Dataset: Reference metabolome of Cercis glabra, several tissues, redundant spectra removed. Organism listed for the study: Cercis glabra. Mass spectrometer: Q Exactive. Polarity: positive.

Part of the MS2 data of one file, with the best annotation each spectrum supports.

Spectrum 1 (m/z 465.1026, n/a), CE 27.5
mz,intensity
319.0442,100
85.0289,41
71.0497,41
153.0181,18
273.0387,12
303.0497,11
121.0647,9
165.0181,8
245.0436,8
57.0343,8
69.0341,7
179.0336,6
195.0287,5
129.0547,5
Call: Level 3: C21H20O12 | [M+H]+ | Myricitrin or isomer | CC1OC(Oc2c(-c3cc(O)c(O)c(O)c3)oc3cc(O)cc(O)c3c2=O)C(O)C(O)C1O. Belongs to Phenylpropanoids and polyketides > Flavonoids.
Assigned peaks: 319.0442 C15H11O8+ | 273.0387 C14H9O6+ | 245.0436 C13H9O5+ | 195.0287 C9H7O5+ | 179.0336 C9H7O4+ | 165.0181 C8H5O4+ | 153.0181 C7H5O4+ | 129.0547 C6H9O3+ | 85.0289 C4H5O2+ | 71.0497 C4H7O+ | 69.0341 C4H5O+ | 57.0343 C3H5O+

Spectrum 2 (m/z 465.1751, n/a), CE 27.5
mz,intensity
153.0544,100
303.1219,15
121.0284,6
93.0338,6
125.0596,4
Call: Ion formula probably C23H29O10+.
Assigned peaks: 303.1219 C17H19O5+ | 153.0544 C8H9O3+ | 121.0284 C7H5O2+ | 93.0338 C6H5O+

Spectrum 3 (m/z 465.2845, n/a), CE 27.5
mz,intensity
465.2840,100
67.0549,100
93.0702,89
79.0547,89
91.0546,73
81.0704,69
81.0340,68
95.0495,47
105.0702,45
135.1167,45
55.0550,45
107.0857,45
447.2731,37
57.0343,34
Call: Composition C26H41O7+; not identified further.
Assigned peaks: 465.2840 precursor | 447.2731 C26H39O6+ | 135.1167 C10H15+ | 107.0857 C8H11+ | 105.0702 C8H9+ | 95.0495 C6H7O+ | 93.0702 C7H9+ | 91.0546 C7H7+ | 81.0704 C6H9+ | 81.0340 C5H5O+ | 79.0547 C6H7+ | 67.0549 C5H7+ | 57.0343 C3H5O+ | 55.0550 C4H7+

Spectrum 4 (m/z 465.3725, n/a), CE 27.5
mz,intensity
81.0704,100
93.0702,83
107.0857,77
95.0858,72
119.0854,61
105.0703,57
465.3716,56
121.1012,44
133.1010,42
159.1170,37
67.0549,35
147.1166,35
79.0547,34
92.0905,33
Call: Composition C32H49O2+; not identified further.
Assigned peaks: 465.3716 precursor | 159.1170 C12H15+ | 147.1166 C11H15+ | 133.1010 C10H13+ | 121.1012 C9H13+ | 119.0854 C9H11+ | 107.0857 C8H11+ | 105.0703 C8H9+ | 95.0858 C7H11+ | 93.0702 C7H9+ | 81.0704 C6H9+ | 79.0547 C6H7+ | 67.0549 C5H7+

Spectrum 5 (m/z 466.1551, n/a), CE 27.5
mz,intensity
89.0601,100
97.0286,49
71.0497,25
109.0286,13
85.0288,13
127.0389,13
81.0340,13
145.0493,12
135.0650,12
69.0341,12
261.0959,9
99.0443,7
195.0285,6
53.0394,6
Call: Composition C18H28NO13+; not identified further.
Assigned peaks: 261.0959 C11H17O7+ | 195.0285 C9H7O5+ | 145.0493 C6H9O4+ | 135.0650 C5H11O4+ | 127.0389 C6H7O3+ | 109.0286 C6H5O2+ | 99.0443 C5H7O2+ | 97.0286 C5H5O2+ | 89.0601 C4H9O2+ | 85.0288 C4H5O2+ | 81.0340 C5H5O+ | 71.0497 C4H7O+ | 69.0341 C4H5O+ | 53.0394 C4H5+

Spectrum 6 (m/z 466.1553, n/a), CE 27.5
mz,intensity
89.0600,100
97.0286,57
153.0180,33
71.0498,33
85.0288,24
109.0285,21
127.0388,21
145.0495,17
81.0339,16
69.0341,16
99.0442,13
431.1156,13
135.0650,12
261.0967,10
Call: Composition C18H28NO13+; not identified further.
Assigned peaks: 261.0967 C11H17O7+ | 153.0180 C7H5O4+ | 145.0495 C6H9O4+ | 135.0650 C5H11O4+ | 127.0388 C6H7O3+ | 109.0285 C6H5O2+ | 99.0442 C5H7O2+ | 97.0286 C5H5O2+ | 89.0600 C4H9O2+ | 85.0288 C4H5O2+ | 81.0339 C5H5O+ | 71.0498 C4H7O+ | 69.0341 C4H5O+

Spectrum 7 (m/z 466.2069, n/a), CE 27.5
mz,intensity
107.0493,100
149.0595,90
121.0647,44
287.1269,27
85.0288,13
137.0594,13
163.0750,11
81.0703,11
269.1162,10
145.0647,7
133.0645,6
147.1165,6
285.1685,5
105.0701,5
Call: C23H32NO9+; most likely C23H28O9 as [M+NH4]+. No structure assigned.
Assigned peaks: 287.1269 C17H19O4+ | 285.1685 C15H25O5+ | 269.1162 C17H17O3+ | 163.0750 C10H11O2+ | 149.0595 C9H9O2+ | 147.1165 C11H15+ | 145.0647 C10H9O+ | 137.0594 C8H9O2+ | 133.0645 C9H9O+ | 121.0647 C8H9O+ | 107.0493 C7H7O+ | 105.0701 C8H9+ | 85.0288 C4H5O2+ | 81.0703 C6H9+

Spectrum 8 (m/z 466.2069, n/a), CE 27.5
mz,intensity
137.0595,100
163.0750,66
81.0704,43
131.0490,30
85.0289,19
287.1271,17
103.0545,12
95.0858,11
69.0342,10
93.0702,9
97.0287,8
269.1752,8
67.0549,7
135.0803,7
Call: C23H32NO9+; most likely C23H28O9 as [M+NH4]+. No structure assigned.
Assigned peaks: 287.1271 C17H19O4+ | 269.1752 C15H25O4+ | 163.0750 C10H11O2+ | 137.0595 C8H9O2+ | 135.0803 C9H11O+ | 131.0490 C9H7O+ | 103.0545 C8H7+ | 97.0287 C5H5O2+ | 95.0858 C7H11+ | 93.0702 C7H9+ | 85.0289 C4H5O2+ | 81.0704 C6H9+ | 69.0342 C4H5O+ | 67.0549 C5H7+

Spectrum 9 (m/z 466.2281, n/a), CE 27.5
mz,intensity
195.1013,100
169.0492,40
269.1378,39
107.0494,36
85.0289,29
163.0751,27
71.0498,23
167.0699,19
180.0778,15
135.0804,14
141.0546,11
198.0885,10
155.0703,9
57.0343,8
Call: C20H36NO11+; most likely C20H32O11 as [M+NH4]+. No structure assigned.
Assigned peaks: 269.1378 C14H21O5+ | 198.0885 C10H14O4+• | 195.1013 C11H15O3+ | 180.0778 C10H12O3+• | 169.0492 C8H9O4+ | 167.0699 C9H11O3+ | 163.0751 C10H11O2+ | 155.0703 C8H11O3+ | 141.0546 C7H9O3+ | 135.0804 C9H11O+ | 107.0494 C7H7O+ | 85.0289 C4H5O2+ | 71.0498 C4H7O+ | 57.0343 C3H5O+

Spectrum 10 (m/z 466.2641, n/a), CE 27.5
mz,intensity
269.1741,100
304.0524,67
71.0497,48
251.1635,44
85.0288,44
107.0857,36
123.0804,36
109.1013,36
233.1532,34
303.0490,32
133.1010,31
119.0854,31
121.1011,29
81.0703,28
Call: C21H40NO10+; most likely C21H36O10 as [M+NH4]+. No structure assigned.
Assigned peaks: 269.1741 C15H25O4+ | 251.1635 C15H23O3+ | 233.1532 C15H21O2+ | 133.1010 C10H13+ | 123.0804 C8H11O+ | 121.1011 C9H13+ | 119.0854 C9H11+ | 109.1013 C8H13+ | 107.0857 C8H11+ | 85.0288 C4H5O2+ | 81.0703 C6H9+ | 71.0497 C4H7O+

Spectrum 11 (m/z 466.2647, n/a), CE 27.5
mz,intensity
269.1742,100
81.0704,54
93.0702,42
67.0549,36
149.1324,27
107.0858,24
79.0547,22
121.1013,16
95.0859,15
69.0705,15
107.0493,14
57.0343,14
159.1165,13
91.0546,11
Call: C21H40NO10+; most likely C21H36O10 as [M+NH4]+. No structure assigned.
Assigned peaks: 269.1742 C15H25O4+ | 159.1165 C12H15+ | 149.1324 C11H17+ | 121.1013 C9H13+ | 107.0858 C8H11+ | 107.0493 C7H7O+ | 95.0859 C7H11+ | 93.0702 C7H9+ | 91.0546 C7H7+ | 81.0704 C6H9+ | 79.0547 C6H7+ | 69.0705 C5H9+ | 67.0549 C5H7+ | 57.0343 C3H5O+

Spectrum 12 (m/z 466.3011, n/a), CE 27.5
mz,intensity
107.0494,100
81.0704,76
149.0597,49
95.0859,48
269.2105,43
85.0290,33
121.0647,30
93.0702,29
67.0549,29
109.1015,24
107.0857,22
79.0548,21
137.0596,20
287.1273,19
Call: C22H44NO9+; most likely C22H40O9 as [M+NH4]+. No structure assigned.
Assigned peaks: 269.2105 C16H29O3+ | 149.0597 C9H9O2+ | 137.0596 C8H9O2+ | 121.0647 C8H9O+ | 109.1015 C8H13+ | 107.0857 C8H11+ | 107.0494 C7H7O+ | 95.0859 C7H11+ | 93.0702 C7H9+ | 85.0290 C4H5O2+ | 81.0704 C6H9+ | 79.0548 C6H7+ | 67.0549 C5H7+

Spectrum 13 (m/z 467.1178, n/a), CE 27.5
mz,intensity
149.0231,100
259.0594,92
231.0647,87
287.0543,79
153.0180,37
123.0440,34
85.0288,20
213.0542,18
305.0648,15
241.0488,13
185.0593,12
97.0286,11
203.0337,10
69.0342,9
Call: C21H23O12+; most likely C21H22O12 as [M+H]+. No structure assigned.
Assigned peaks: 305.0648 C15H13O7+ | 287.0543 C15H11O6+ | 259.0594 C14H11O5+ | 241.0488 C14H9O4+ | 231.0647 C13H11O4+ | 213.0542 C13H9O3+ | 203.0337 C11H7O4+ | 185.0593 C12H9O2+ | 153.0180 C7H5O4+ | 149.0231 C8H5O3+ | 123.0440 C7H7O2+ | 97.0286 C5H5O2+ | 85.0288 C4H5O2+ | 69.0342 C4H5O+
Ranked candidates for C21H22O12 [M+H]+: Taxifolin-3-glucoside, O=C1c2c(O)cc(O)cc2OC(c2ccc(O)c(O)c2)C1OC1OC(CO)C(O)C(O)C1O (0.07) | O=C1c2c(OC3OC(CO)C(O)C(O)C3O)cc(O)cc2OC1(O)Cc1ccc(O)c(O)c1 (0.03) | O=C1c2c(O)cc(O)cc2OC(c2ccc(O)c(OC3OC(CO)C(O)C(O)C3O)c2)C1O (0.03) | not listed (0.87)

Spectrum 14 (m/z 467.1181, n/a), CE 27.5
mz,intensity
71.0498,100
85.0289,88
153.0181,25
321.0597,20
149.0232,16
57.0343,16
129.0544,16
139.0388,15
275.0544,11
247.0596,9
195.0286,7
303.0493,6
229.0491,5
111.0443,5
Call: C21H23O12+; most likely C21H22O12 as [M+H]+. No structure assigned. Likely class: Flavonoids.
Assigned peaks: 321.0597 C15H13O8+ | 303.0493 C15H11O7+ | 275.0544 C14H11O6+ | 247.0596 C13H11O5+ | 229.0491 C13H9O4+ | 195.0286 C9H7O5+ | 153.0181 C7H5O4+ | 149.0232 C8H5O3+ | 139.0388 C7H7O3+ | 129.0544 C6H9O3+ | 111.0443 C6H7O2+ | 85.0289 C4H5O2+ | 71.0498 C4H7O+ | 57.0343 C3H5O+
Ranked candidates for C21H22O12 [M+H]+: CC1OC(OC2C(=O)c3c(O)cc(O)cc3OC2c2cc(O)c(O)c(O)c2)C(O)C(O)C1O (0.47) | CC1(O)CC(O)C(O)C(OC2C(=O)c3c(O)cc(O)cc3OC2c2cc(O)c(O)c(O)c2)O1 (0.04) | not listed (0.49)

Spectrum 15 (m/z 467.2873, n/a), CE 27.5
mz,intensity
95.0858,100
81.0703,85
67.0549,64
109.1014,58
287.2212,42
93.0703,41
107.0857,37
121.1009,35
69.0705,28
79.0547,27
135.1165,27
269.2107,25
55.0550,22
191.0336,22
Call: C22H43O10+; most likely C22H42O10 as [M+H]+. No structure assigned.
Assigned peaks: 287.2212 C16H31O4+ | 269.2107 C16H29O3+ | 191.0336 C10H7O4+ | 135.1165 C10H15+ | 121.1009 C9H13+ | 109.1014 C8H13+ | 107.0857 C8H11+ | 95.0858 C7H11+ | 93.0703 C7H9+ | 81.0703 C6H9+ | 79.0547 C6H7+ | 69.0705 C5H9+ | 67.0549 C5H7+ | 55.0550 C4H7+

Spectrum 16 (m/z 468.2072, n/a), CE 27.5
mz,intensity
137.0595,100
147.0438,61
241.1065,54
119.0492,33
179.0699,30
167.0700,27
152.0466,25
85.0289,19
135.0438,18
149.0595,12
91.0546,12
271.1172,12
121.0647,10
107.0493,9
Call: C19H34NO12+; most likely C19H30O12 as [M+NH4]+. No structure assigned. Likely class: Organooxygen compounds.
Assigned peaks: 271.1172 C13H19O6+ | 241.1065 C12H17O5+ | 179.0699 C10H11O3+ | 167.0700 C9H11O3+ | 152.0466 C8H8O3+• | 149.0595 C9H9O2+ | 147.0438 C9H7O2+ | 137.0595 C8H9O2+ | 135.0438 C8H7O2+ | 121.0647 C8H9O+ | 119.0492 C8H7O+ | 107.0493 C7H7O+ | 91.0546 C7H7+ | 85.0289 C4H5O2+

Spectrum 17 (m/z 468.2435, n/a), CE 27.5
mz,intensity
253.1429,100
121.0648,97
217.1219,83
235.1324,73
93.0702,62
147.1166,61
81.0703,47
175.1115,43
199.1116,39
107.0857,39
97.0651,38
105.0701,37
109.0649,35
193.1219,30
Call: C20H38NO11+; most likely C20H34O11 as [M+NH4]+. No structure assigned.
Assigned peaks: 253.1429 C14H21O4+ | 235.1324 C14H19O3+ | 217.1219 C14H17O2+ | 199.1116 C14H15O+ | 193.1219 C12H17O2+ | 175.1115 C12H15O+ | 147.1166 C11H15+ | 121.0648 C8H9O+ | 109.0649 C7H9O+ | 107.0857 C8H11+ | 105.0701 C8H9+ | 97.0651 C6H9O+ | 93.0702 C7H9+ | 81.0703 C6H9+

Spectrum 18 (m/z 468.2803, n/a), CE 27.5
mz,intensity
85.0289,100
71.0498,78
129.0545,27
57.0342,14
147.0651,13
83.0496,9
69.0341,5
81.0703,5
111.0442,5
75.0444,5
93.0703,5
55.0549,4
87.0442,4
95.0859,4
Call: C21H42NO10+; most likely C21H38O10 as [M+NH4]+. No structure assigned. Likely class: Fatty Acyls.
Assigned peaks: 147.0651 C6H11O4+ | 129.0545 C6H9O3+ | 111.0442 C6H7O2+ | 95.0859 C7H11+ | 93.0703 C7H9+ | 87.0442 C4H7O2+ | 85.0289 C4H5O2+ | 83.0496 C5H7O+ | 81.0703 C6H9+ | 75.0444 C3H7O2+ | 71.0498 C4H7O+ | 69.0341 C4H5O+ | 57.0342 C3H5O+ | 55.0549 C4H7+

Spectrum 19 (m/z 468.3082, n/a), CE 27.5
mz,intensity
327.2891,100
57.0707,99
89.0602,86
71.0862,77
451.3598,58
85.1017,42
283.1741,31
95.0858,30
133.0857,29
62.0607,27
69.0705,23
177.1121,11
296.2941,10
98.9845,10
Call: lysophosphatidylethanolamine; LPE 17:0; C22H46NO7P; [M+H]+.
Assigned peaks: 327.2891 C20H39O3+ | 296.2941 C19H38NO+ | 177.1121 C8H17O4+ | 133.0857 C6H13O3+ | 98.9845 H4O4P+ | 95.0858 C7H11+ | 89.0602 C4H9O2+ | 85.1017 C6H13+ | 71.0862 C5H11+ | 69.0705 C5H9+ | 62.0607 C2H8NO+ | 57.0707 C4H9+

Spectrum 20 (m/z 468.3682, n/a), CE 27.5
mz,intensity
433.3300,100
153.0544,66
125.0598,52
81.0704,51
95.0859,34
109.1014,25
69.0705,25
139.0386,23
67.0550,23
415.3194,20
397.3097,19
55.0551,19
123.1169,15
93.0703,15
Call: C27H50NO5+; most likely C27H46O5 as [M+NH4]+. No structure assigned.
Assigned peaks: 433.3300 C27H45O4+ | 415.3194 C27H43O3+ | 397.3097 C27H41O2+ | 153.0544 C8H9O3+ | 139.0386 C7H7O3+ | 125.0598 C7H9O2+ | 123.1169 C9H15+ | 109.1014 C8H13+ | 95.0859 C7H11+ | 93.0703 C7H9+ | 81.0704 C6H9+ | 69.0705 C5H9+ | 67.0550 C5H7+ | 55.0551 C4H7+

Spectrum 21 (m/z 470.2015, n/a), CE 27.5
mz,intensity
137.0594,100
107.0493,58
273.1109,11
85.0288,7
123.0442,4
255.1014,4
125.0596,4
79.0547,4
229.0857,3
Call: C22H32NO10+; most likely C22H28O10 as [M+NH4]+. No structure assigned.
Assigned peaks: 255.1014 C16H15O3+ | 137.0594 C8H9O2+ | 123.0442 C7H7O2+ | 107.0493 C7H7O+ | 85.0288 C4H5O2+

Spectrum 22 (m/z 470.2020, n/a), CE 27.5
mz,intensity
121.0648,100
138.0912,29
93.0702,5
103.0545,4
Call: Formula only (level 4): ion C22H32NO10+; adduct uncertain.
Assigned peaks: 121.0648 C8H9O+ | 93.0702 C7H9+

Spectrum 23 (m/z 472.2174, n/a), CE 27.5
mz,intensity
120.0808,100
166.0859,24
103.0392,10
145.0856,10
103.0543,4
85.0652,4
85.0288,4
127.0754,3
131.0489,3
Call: The ion is best explained as C22H34NO10+.
Assigned peaks: 166.0859 C9H12NO2+ | 145.0856 C7H13O3+ | 103.0543 C8H7+ | 103.0392 C4H7O3+

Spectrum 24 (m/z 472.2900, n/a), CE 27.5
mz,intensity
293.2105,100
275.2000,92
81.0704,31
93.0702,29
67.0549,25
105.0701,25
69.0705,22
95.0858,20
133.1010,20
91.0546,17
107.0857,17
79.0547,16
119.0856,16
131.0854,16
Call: C24H42NO8+; most likely C24H38O8 as [M+NH4]+. No structure assigned.
Assigned peaks: 293.2105 C18H29O3+ | 275.2000 C18H27O2+ | 133.1010 C10H13+ | 131.0854 C10H11+ | 119.0856 C9H11+ | 107.0857 C8H11+ | 105.0701 C8H9+ | 95.0858 C7H11+ | 93.0702 C7H9+ | 91.0546 C7H7+ | 81.0704 C6H9+ | 79.0547 C6H7+ | 69.0705 C5H9+ | 67.0549 C5H7+

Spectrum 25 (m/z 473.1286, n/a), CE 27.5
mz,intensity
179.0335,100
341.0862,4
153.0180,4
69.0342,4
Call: Composition C20H25O13+; not identified further.
Assigned peaks: 341.0862 C15H17O9+ | 179.0335 C9H7O4+

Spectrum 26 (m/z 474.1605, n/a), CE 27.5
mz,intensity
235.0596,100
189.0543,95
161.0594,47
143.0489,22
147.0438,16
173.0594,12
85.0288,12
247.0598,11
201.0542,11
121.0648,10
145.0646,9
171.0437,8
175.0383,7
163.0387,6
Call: Ion formula probably C20H28NO12+.
Assigned peaks: 247.0598 C13H11O5+ | 235.0596 C12H11O5+ | 201.0542 C12H9O3+ | 189.0543 C11H9O3+ | 175.0383 C10H7O3+ | 173.0594 C11H9O2+ | 171.0437 C11H7O2+ | 163.0387 C9H7O3+ | 161.0594 C10H9O2+ | 147.0438 C9H7O2+ | 145.0646 C10H9O+ | 143.0489 C10H7O+ | 121.0648 C8H9O+ | 85.0288 C4H5O2+

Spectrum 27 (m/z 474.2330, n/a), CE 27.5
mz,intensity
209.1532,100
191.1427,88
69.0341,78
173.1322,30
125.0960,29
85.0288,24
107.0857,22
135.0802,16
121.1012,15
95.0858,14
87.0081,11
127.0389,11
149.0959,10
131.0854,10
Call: C22H36NO10+; most likely C22H32O10 as [M+NH4]+. No structure assigned.
Assigned peaks: 209.1532 C13H21O2+ | 191.1427 C13H19O+ | 173.1322 C13H17+ | 149.0959 C10H13O+ | 135.0802 C9H11O+ | 131.0854 C10H11+ | 127.0389 C6H7O3+ | 125.0960 C8H13O+ | 121.1012 C9H13+ | 107.0857 C8H11+ | 95.0858 C7H11+ | 87.0081 C3H3O3+ | 85.0288 C4H5O2+ | 69.0341 C4H5O+

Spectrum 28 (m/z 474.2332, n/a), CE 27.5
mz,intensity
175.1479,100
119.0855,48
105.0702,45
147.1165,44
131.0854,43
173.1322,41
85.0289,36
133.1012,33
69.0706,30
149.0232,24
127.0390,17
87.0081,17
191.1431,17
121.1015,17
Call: C22H36NO10+; most likely C22H32O10 as [M+NH4]+. No structure assigned.
Assigned peaks: 191.1431 C13H19O+ | 175.1479 C13H19+ | 173.1322 C13H17+ | 149.0232 C8H5O3+ | 147.1165 C11H15+ | 133.1012 C10H13+ | 131.0854 C10H11+ | 127.0390 C6H7O3+ | 121.1015 C9H13+ | 119.0855 C9H11+ | 105.0702 C8H9+ | 87.0081 C3H3O3+ | 85.0289 C4H5O2+ | 69.0706 C5H9+

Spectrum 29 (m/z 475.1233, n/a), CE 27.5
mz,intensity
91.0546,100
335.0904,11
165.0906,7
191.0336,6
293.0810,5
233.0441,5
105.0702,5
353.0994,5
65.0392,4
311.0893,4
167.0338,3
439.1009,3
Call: Ion formula probably C23H23O11+.
Assigned peaks: 335.0904 C20H15O5+ | 293.0810 C18H13O4+ | 233.0441 C12H9O5+ | 191.0336 C10H7O4+ | 165.0906 C10H13O2+ | 105.0702 C8H9+ | 91.0546 C7H7+

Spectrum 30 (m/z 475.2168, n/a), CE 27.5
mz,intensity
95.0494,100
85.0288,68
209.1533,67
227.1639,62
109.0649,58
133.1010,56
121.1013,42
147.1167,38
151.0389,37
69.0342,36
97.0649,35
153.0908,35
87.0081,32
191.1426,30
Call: Composition C22H35O11+; not identified further.
Assigned peaks: 227.1639 C13H23O3+ | 209.1533 C13H21O2+ | 191.1426 C13H19O+ | 153.0908 C9H13O2+ | 151.0389 C8H7O3+ | 147.1167 C11H15+ | 133.1010 C10H13+ | 121.1013 C9H13+ | 109.0649 C7H9O+ | 97.0649 C6H9O+ | 95.0494 C6H7O+ | 87.0081 C3H3O3+ | 85.0288 C4H5O2+ | 69.0342 C4H5O+

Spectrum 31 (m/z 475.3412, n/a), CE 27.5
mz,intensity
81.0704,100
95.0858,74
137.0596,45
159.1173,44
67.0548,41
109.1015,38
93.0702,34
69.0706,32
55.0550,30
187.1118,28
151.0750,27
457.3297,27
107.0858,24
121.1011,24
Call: Level 3: related to the [M+H]+ ion of Ergosterol peroxide, CC(C)C(C)C=CC(C)C1CCC2C1(C)CCC1C23C=CC2(CC(O)CCC12C)OO3, with +CH2O2 (+46.0055 Da). So [M+H]+ of C29H46O5. Treat the relationship as a lead only.
Assigned peaks: 187.1118 C13H15O+ | 159.1173 C12H15+ | 151.0750 C9H11O2+ | 137.0596 C8H9O2+ | 121.1011 C9H13+ | 109.1015 C8H13+ | 107.0858 C8H11+ | 95.0858 C7H11+ | 93.0702 C7H9+ | 81.0704 C6H9+ | 69.0706 C5H9+ | 67.0548 C5H7+ | 55.0550 C4H7+

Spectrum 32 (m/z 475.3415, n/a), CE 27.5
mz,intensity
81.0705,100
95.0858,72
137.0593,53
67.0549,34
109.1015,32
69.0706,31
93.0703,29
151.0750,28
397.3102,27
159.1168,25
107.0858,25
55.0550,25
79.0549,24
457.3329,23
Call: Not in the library, but it fragments like Ergosterol peroxide (CC(C)C(C)C=CC(C)C1CCC2C1(C)CCC1C23C=CC2(CC(O)CCC12C)OO3) offset by +46.0055 = +CH2O2. Formula C29H46O5, [M+H]+. The link is tentative.
Assigned peaks: 159.1168 C12H15+ | 151.0750 C9H11O2+ | 137.0593 C8H9O2+ | 109.1015 C8H13+ | 107.0858 C8H11+ | 95.0858 C7H11+ | 93.0703 C7H9+ | 81.0705 C6H9+ | 79.0549 C6H7+ | 69.0706 C5H9+ | 67.0549 C5H7+ | 55.0550 C4H7+

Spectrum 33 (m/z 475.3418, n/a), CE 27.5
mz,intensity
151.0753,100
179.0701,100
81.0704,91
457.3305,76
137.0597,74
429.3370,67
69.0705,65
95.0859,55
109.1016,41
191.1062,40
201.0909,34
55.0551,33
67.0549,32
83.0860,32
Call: C29H47O5+; most likely C29H46O5 as [M+H]+. No structure assigned. Likely class: Prenol lipids.
Assigned peaks: 457.3305 C29H45O4+ | 429.3370 C28H45O3+ | 201.0909 C13H13O2+ | 191.1062 C12H15O2+ | 179.0701 C10H11O3+ | 151.0753 C9H11O2+ | 137.0597 C8H9O2+ | 109.1016 C8H13+ | 95.0859 C7H11+ | 83.0860 C6H11+ | 81.0704 C6H9+ | 69.0705 C5H9+ | 67.0549 C5H7+ | 55.0551 C4H7+
Ranked candidates for C29H46O5 [M+H]+: Cc1c(C)c2c(c(C=O)c1O)CCC(C)(CCCC(C)CCCC(C)CCCC(C)C(=O)O)O2 (in silico) (0.07) | CC(=O)Oc1cc(C)c2c(c1)CCC(C)(CCCC(C)CCCC(C)CCCC(C)C(=O)O)O2 (in silico) (0.05) | CC(=O)Oc1cc(C)c2c(c1)CCC(C)(CCCC(C)CCCC(CCCC(C)C)C(=O)O)O2 (in silico) (0.03) | not listed (0.85)
